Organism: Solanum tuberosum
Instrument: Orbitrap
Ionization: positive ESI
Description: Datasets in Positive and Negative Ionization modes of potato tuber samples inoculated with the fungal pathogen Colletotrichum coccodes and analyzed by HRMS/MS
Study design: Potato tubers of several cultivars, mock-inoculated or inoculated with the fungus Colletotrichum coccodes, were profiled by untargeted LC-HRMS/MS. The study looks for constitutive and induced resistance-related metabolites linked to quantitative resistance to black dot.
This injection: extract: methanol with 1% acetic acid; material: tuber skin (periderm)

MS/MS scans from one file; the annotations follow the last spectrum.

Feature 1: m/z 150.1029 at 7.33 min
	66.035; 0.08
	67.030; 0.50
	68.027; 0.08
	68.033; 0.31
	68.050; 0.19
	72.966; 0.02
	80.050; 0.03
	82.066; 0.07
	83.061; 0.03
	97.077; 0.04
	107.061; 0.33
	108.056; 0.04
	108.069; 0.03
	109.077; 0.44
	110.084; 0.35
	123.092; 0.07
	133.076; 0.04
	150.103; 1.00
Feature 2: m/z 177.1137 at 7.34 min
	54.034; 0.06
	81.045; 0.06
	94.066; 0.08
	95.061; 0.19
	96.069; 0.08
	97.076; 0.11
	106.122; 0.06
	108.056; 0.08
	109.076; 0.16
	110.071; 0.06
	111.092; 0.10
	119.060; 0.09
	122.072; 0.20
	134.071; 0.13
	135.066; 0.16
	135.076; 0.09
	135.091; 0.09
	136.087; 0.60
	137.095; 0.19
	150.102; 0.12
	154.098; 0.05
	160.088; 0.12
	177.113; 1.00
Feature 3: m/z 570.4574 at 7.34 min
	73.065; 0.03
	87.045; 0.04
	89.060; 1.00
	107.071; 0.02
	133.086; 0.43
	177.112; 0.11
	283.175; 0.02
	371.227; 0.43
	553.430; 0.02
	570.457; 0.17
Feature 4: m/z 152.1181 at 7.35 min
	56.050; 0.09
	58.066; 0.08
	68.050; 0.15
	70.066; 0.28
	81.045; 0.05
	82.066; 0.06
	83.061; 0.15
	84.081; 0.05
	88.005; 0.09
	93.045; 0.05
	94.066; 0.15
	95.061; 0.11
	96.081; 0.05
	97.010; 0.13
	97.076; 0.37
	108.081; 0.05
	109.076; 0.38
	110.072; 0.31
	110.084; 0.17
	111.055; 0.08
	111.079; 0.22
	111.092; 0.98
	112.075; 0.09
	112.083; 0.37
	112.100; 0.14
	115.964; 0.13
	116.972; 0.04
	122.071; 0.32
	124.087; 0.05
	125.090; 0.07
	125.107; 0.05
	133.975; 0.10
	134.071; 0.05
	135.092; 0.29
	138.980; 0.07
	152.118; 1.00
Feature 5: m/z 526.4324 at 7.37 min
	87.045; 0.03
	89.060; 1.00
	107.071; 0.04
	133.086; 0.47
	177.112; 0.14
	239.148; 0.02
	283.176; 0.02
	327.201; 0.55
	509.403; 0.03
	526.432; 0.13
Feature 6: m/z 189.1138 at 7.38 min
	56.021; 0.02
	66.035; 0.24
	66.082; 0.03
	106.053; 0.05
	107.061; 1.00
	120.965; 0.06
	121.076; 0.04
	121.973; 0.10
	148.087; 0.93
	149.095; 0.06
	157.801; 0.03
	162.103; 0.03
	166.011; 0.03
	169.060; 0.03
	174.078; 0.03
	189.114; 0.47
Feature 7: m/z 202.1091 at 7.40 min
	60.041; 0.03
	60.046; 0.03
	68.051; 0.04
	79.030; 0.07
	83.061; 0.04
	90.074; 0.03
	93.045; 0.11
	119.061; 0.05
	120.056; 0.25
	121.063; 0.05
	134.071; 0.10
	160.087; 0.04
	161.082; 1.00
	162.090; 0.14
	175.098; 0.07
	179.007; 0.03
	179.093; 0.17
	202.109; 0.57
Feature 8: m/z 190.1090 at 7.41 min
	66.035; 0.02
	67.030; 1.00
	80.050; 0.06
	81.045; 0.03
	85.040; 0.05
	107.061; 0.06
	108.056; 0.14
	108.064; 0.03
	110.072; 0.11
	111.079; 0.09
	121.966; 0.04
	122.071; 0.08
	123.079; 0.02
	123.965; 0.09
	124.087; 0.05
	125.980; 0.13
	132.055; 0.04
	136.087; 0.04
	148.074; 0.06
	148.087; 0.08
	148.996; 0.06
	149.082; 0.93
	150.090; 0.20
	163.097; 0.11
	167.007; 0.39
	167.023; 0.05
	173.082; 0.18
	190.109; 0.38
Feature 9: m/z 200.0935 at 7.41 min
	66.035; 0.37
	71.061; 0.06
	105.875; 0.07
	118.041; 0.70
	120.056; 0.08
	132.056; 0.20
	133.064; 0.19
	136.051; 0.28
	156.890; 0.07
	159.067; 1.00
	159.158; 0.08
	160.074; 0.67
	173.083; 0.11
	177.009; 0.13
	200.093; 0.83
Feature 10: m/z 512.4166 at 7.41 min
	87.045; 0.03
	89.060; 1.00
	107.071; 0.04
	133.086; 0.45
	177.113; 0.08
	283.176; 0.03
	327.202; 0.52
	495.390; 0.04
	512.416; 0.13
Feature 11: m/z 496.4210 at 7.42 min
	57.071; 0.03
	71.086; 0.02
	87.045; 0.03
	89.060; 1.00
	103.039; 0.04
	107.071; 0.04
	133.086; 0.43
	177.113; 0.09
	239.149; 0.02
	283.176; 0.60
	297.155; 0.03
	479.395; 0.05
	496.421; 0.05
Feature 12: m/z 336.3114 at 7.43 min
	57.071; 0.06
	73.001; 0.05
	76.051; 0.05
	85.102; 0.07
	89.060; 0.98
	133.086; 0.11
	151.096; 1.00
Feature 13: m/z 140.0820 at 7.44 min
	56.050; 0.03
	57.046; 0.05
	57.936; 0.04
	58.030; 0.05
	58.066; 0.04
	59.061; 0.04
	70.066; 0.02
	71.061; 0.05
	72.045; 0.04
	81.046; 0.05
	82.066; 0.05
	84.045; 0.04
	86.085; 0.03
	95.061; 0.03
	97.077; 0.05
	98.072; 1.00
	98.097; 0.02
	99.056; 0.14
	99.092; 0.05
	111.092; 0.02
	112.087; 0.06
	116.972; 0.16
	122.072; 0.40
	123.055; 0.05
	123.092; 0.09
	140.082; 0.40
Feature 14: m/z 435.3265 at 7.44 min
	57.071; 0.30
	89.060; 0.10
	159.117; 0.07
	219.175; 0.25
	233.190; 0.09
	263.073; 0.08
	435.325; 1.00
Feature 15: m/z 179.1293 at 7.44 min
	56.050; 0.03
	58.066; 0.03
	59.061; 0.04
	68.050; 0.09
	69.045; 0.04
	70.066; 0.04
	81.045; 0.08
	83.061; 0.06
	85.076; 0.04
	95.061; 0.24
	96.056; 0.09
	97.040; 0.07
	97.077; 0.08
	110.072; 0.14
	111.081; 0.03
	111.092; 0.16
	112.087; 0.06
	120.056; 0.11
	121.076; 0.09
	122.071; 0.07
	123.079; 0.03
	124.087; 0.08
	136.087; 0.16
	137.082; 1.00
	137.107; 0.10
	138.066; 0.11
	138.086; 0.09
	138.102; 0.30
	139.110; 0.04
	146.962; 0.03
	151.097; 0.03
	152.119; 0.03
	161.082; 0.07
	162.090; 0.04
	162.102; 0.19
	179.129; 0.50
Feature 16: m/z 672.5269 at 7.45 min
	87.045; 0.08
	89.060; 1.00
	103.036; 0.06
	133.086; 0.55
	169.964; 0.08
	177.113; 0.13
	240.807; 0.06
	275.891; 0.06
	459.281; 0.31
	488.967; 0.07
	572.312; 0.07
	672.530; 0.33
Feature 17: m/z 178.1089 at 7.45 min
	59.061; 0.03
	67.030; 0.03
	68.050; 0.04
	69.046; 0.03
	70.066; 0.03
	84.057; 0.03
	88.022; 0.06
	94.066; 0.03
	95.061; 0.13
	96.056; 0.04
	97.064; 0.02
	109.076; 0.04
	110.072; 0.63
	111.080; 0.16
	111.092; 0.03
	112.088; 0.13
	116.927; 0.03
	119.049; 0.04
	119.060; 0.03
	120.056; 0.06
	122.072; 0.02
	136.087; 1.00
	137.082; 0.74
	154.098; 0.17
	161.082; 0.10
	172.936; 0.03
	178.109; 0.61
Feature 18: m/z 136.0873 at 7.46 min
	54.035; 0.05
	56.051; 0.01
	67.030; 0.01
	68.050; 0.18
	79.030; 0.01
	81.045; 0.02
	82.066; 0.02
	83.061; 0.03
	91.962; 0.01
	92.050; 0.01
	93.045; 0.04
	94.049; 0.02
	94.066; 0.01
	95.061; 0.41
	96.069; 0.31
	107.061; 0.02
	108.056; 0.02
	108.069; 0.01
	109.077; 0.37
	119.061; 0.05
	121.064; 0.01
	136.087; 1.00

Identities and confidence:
1 (150.1029): Composition C8H12N3+; not identified further.
Annotated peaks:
- 66.035 C4H4N+ (loss of C4H8N2)
- 67.030 C3H3N2+ (loss of C5H9N)
- 68.050 C4H6N+ (loss of C4H6N2)
- 80.050 C5H6N+ (loss of C3H6N2)
- 82.066 C5H8N+ (loss of C3H4N2)
- 83.061 C4H7N2+ (loss of C4H5N)
- 97.077 C5H9N2+ (loss of C3H3N)
- 107.061 C6H7N2+ (loss of C2H5N)
- 108.056 C5H6N3+ (loss of C3H6)
- 109.077 C6H9N2+ (loss of C2H3N)
- 123.092 C7H11N2+ (loss of HCN)
- 133.076 C8H9N2+ (loss of NH3)
- 150.103 precursor
2 (177.1137): Composition C9H13N4+; not identified further.
Annotated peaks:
- 54.034 C3H4N+ (loss of C6H9N3)
- 81.045 C4H5N2+ (loss of C5H8N2)
- 94.066 C6H8N+ (loss of C3H5N3)
- 95.061 C5H7N2+ (loss of C4H6N2)
- 97.076 C5H9N2+ (loss of C4H4N2)
- 108.056 C5H6N3+ (loss of C4H7N)
- 109.076 C6H9N2+ (loss of C3H4N2)
- 110.071 C5H8N3+ (loss of C4H5N)
- 111.092 C6H11N2+ (loss of C3H2N2)
- 119.060 C7H7N2+ (loss of C2H6N2)
- 122.072 C6H8N3+ (loss of C3H5N)
- 134.071 C7H8N3+ (loss of C2H5N)
- 135.066 C6H7N4+ (loss of C3H6)
- 136.087 C7H10N3+ (loss of C2H3N)
- 137.095 C7H11N3+•
- 150.102 C8H12N3+ (loss of HCN)
- 160.088 C9H10N3+ (loss of NH3)
- 177.113 precursor
3 (570.4574): C29H64NO9+; most likely C29H60O9 as [M+NH4]+. No structure assigned. Class: Organooxygen compounds.
Chance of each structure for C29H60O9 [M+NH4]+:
- 26% CCCCCCCCCCCC(C)OCCOCCOCCOCCOCCOCCOCCOCCO
- 14% CCCCCCCCCCCCCOCCOCCOCCOCCOCCOCCOCCOCCO
- 4% CCCCCCCCCCC(CC)OCCOCCOCCOCCOCCOCCOCCOCCO (in silico)
- 3% CCCCCCC(CCCCCC)OCCOCCOCCOCCOCCOCCOCCOCCO (in silico)
- 53% something else
Annotated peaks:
- 87.045 C4H7O2+
- 89.060 C4H9O2+
- 133.086 C6H13O3+
- 177.112 C8H17O4+
- 371.227 C16H35O9+ (loss of C13H29N)
- 570.457 precursor
4 (152.1181): Best ion formula, uncertain: C8H14N3+.
Annotated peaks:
- 56.050 C3H6N+ (loss of C5H8N2)
- 58.066 C3H8N+ (loss of C5H6N2)
- 68.050 C4H6N+ (loss of C4H8N2)
- 70.066 C4H8N+ (loss of C4H6N2)
- 81.045 C4H5N2+ (loss of C4H9N)
- 82.066 C5H8N+ (loss of C3H6N2)
- 83.061 C4H7N2+ (loss of C4H7N)
- 84.081 C5H10N+ (loss of C3H4N2)
- 93.045 C5H5N2+ (loss of C3H9N)
- 94.066 C6H8N+ (loss of C2H6N2)
- 95.061 C5H7N2+ (loss of C3H7N)
- 96.081 C6H10N+ (loss of C2H4N2)
- 97.076 C5H9N2+ (loss of C3H5N)
- 108.081 C7H10N+ (loss of CH4N2)
- 109.076 C6H9N2+ (loss of C2H5N)
- 110.072 C5H8N3+ (loss of C3H6)
- 111.092 C6H11N2+ (loss of C2H3N)
- 122.071 C6H8N3+ (loss of C2H6)
- 124.087 C6H10N3+ (loss of C2H4)
- 125.107 C7H13N2+ (loss of HCN)
- 135.092 C8H11N2+ (loss of NH3)
- 152.118 precursor
5 (526.4324): C27H60NO8+; most likely C27H56O8 as [M+NH4]+. No structure assigned. Class: Organooxygen compounds.
Chance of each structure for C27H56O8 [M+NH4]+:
- 19% CCCCCCCCCCCCCOCCOCCOCCOCCOCCOCCOCCO
- 10% CCCCCCCCCCCC(C)OCCOCCOCCOCCOCCOCCOCCO (in silico)
- 71% something else
Annotated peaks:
- 327.201 C14H31O8+ (loss of C13H29N)
- 526.432 precursor
6 (189.1138): Composition C10H13N4+; not identified further.
Annotated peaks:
- 66.035 C4H4N+ (loss of C6H9N3)
- 107.061 C6H7N2+ (loss of C4H6N2)
- 148.087 C8H10N3+ (loss of C2H3N)
- 189.114 precursor
7 (202.1091): Composition C10H12N5+; not identified further.
Annotated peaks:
- 68.051 C4H6N+ (loss of C6H6N4)
- 79.030 C4H3N2+ (loss of C6H9N3)
- 93.045 C5H5N2+ (loss of C5H7N3)
- 119.061 C7H7N2+ (loss of C3H5N3)
- 120.056 C6H6N3+ (loss of C4H6N2)
- 134.071 C7H8N3+ (loss of C3H4N2)
- 160.087 C9H10N3+ (loss of CH2N2)
- 161.082 C8H9N4+ (loss of C2H3N)
- 162.090 C8H10N4+•
- 175.098 C9H11N4+ (loss of HCN)
- 202.109 precursor
8 (190.1090): Composition C9H12N5+; not identified further.
Annotated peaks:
- 67.030 C3H3N2+ (loss of C6H9N3)
- 80.050 C5H6N+ (loss of C4H6N4)
- 107.061 C6H7N2+ (loss of C3H5N3)
- 108.056 C5H6N3+ (loss of C4H6N2)
- 110.072 C5H8N3+ (loss of C4H4N2)
- 122.071 C6H8N3+ (loss of C3H4N2)
- 124.087 C6H10N3+ (loss of C3H2N2)
- 148.087 C8H10N3+ (loss of CH2N2)
- 149.082 C7H9N4+ (loss of C2H3N)
- 150.090 C7H10N4+•
- 173.082 C9H9N4+ (loss of NH3)
- 190.109 precursor
9 (200.0935): Composition C10H10N5+; not identified further.
Annotated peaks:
- 66.035 C4H4N+ (loss of C6H6N4)
- 118.041 C6H4N3+ (loss of C4H6N2)
- 120.056 C6H6N3+ (loss of C4H4N2)
- 132.056 C7H6N3+ (loss of C3H4N2)
- 133.064 C7H7N3+•
- 159.067 C8H7N4+ (loss of C2H3N)
- 160.074 C8H8N4+•
- 173.083 C9H9N4+ (loss of HCN)
- 200.093 precursor
10 (512.4166): C26H58NO8+; most likely C26H54O8 as [M+NH4]+. No structure assigned. Class: Organooxygen compounds.
Chance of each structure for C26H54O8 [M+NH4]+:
- 30% Dodecylheptaglycol, CCCCCCCCCCCCOCCOCCOCCOCCOCCOCCOCCO
- 5% CCCCCCCCCCC(C)OCCOCCOCCOCCOCCOCCOCCO (in silico)
- 65% something else
Annotated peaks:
- 89.060 C4H9O2+
- 133.086 C6H13O3+
- 177.113 C8H17O4+
- 327.202 C14H31O8+ (loss of C12H27N)
- 512.416 precursor
11 (496.4210): C26H58NO7+; most likely C26H54O7 as [M+NH4]+. No structure assigned. Class: Organooxygen compounds.
Chance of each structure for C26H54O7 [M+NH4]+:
- 30% 3,6,9,12,15,18-Hexaoxadotriacontan-1-ol, CCCCCCCCCCCCCCOCCOCCOCCOCCOCCOCCO
- 7% CCCCCCCCCCCCC(C)OCCOCCOCCOCCOCCOCCO (in silico)
- 63% something else
Annotated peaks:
- 103.039 C4H7O3+
- 107.071 C4H11O3+
- 283.176 C12H27O7+
- 479.395 C26H55O7+ (loss of NH3)
- 496.421 precursor
12 (336.3114): Triethylene Glycol Monododecyl Ether, CCCCCCCCCCCCOCCOCCOCCO or a close isomer (C18H38O4, [M+NH4]+). Class: Organooxygen compounds.
Chance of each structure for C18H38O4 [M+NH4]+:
- 41% Triethylene Glycol Monododecyl Ether, CCCCCCCCCCCCOCCOCCOCCO
- 6% 2-[2-[2-(10-methylundecoxy)ethoxy]ethoxy]ethanol, CC(C)CCCCCCCCCOCCOCCOCCO
- 5% 2-[2-[2-(3-methylundecoxy)ethoxy]ethoxy]ethanol, CCCCCCCCC(C)CCOCCOCCOCCO
- 4% 2-[2-[2-(9-methylundecoxy)ethoxy]ethoxy]ethanol, CCC(C)CCCCCCCCOCCOCCOCCO
- 3% 2-[2-[2-(5-methylundecoxy)ethoxy]ethoxy]ethanol, CCCCCCC(C)CCCCOCCOCCOCCO
- 41% something else
Annotated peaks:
- 57.071 C4H9+
- 85.102 C6H13+
- 151.096 C6H15O4+ (loss of C12H27N)
13 (140.0820): C6H10N3O+; most likely C6H9N3O as [M+H]+. No structure assigned.
Annotated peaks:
- 57.046 C2H5N2+ (loss of C4H5NO)
- 58.030 C2H4NO+ (loss of C4H6N2)
- 71.061 C3H7N2+ (loss of C3H3NO)
- 72.045 C3H6NO+ (loss of C3H4N2)
- 81.046 C4H5N2+ (loss of C2H5NO)
- 82.066 C5H8N+ (loss of CH2N2O)
- 97.077 C5H9N2+ (loss of HNCO)
- 98.072 C4H8N3+ (loss of C2H2O)
- 99.056 C4H7N2O+ (loss of C2H3N)
- 112.087 C5H10N3+ (loss of CO)
- 122.072 C6H8N3+ (loss of H2O)
- 123.055 C6H7N2O+ (loss of NH3)
- 140.082 precursor
14 (435.3265): Best ion formula, uncertain: C30H43O2+.
Annotated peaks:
- 57.071 C4H9+
- 159.117 C12H15+
- 219.175 C15H23O+
- 233.190 C16H25O+
- 435.325 precursor
15 (179.1293): Composition C9H15N4+; not identified further.
Annotated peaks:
- 68.050 C4H6N+ (loss of C5H9N3)
- 69.045 C3H5N2+ (loss of C6H10N2)
- 70.066 C4H8N+ (loss of C5H7N3)
- 81.045 C4H5N2+ (loss of C5H10N2)
- 83.061 C4H7N2+ (loss of C5H8N2)
- 85.076 C4H9N2+ (loss of C5H6N2)
- 95.061 C5H7N2+ (loss of C4H8N2)
- 96.056 C4H6N3+ (loss of C5H9N)
- 97.077 C5H9N2+ (loss of C4H6N2)
- 110.072 C5H8N3+ (loss of C4H7N)
- 111.092 C6H11N2+ (loss of C3H4N2)
- 112.087 C5H10N3+ (loss of C4H5N)
- 120.056 C6H6N3+ (loss of C3H9N)
- 121.076 C7H9N2+ (loss of C2H6N2)
- 122.071 C6H8N3+ (loss of C3H7N)
- 124.087 C6H10N3+ (loss of C3H5N)
- 136.087 C7H10N3+ (loss of C2H5N)
- 137.082 C6H9N4+ (loss of C3H6)
- 137.107 C8H13N2+ (loss of CH2N2)
- 138.102 C7H12N3+ (loss of C2H3N)
- 162.102 C9H12N3+ (loss of NH3)
- 179.129 precursor
16 (672.5269): C34H74NO11+; most likely C34H70O11 as [M+NH4]+. No structure assigned.
Chance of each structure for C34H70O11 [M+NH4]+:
- 28% CCCCCCCCCCCCCCOCCOCCOCCOCCOCCOCCOCCOCCOCCOCCO
- 5% CCCCCCCCCCCCC(C)OCCOCCOCCOCCOCCOCCOCCOCCOCCOCCO (in silico)
- 67% something else
Annotated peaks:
- 87.045 C4H7O2+
- 89.060 C4H9O2+
- 133.086 C6H13O3+
- 177.113 C8H17O4+
- 459.281 C20H43O11+
- 672.530 precursor
17 (178.1089): Composition C8H12N5+; not identified further.
Annotated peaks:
- 68.050 C4H6N+ (loss of C4H6N4)
- 95.061 C5H7N2+ (loss of C3H5N3)
- 96.056 C4H6N3+ (loss of C4H6N2)
- 109.076 C6H9N2+ (loss of C2H3N3)
- 110.072 C5H8N3+ (loss of C3H4N2)
- 112.088 C5H10N3+ (loss of C3H2N2)
- 120.056 C6H6N3+ (loss of C2H6N2)
- 136.087 C7H10N3+ (loss of CH2N2)
- 137.082 C6H9N4+ (loss of C2H3N)
- 161.082 C8H9N4+ (loss of NH3)
- 178.109 precursor
18 (136.0873): Composition C7H10N3+; not identified further.
Annotated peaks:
- 54.035 C3H4N+ (loss of C4H6N2)
- 68.050 C4H6N+ (loss of C3H4N2)
- 81.045 C4H5N2+ (loss of C3H5N)
- 82.066 C5H8N+ (loss of C2H2N2)
- 83.061 C4H7N2+ (loss of C3H3N)
- 93.045 C5H5N2+ (loss of C2H5N)
- 95.061 C5H7N2+ (loss of C2H3N)
- 107.061 C6H7N2+ (loss of CH3N)
- 109.077 C6H9N2+ (loss of HCN)
- 119.061 C7H7N2+ (loss of NH3)
- 136.087 precursor
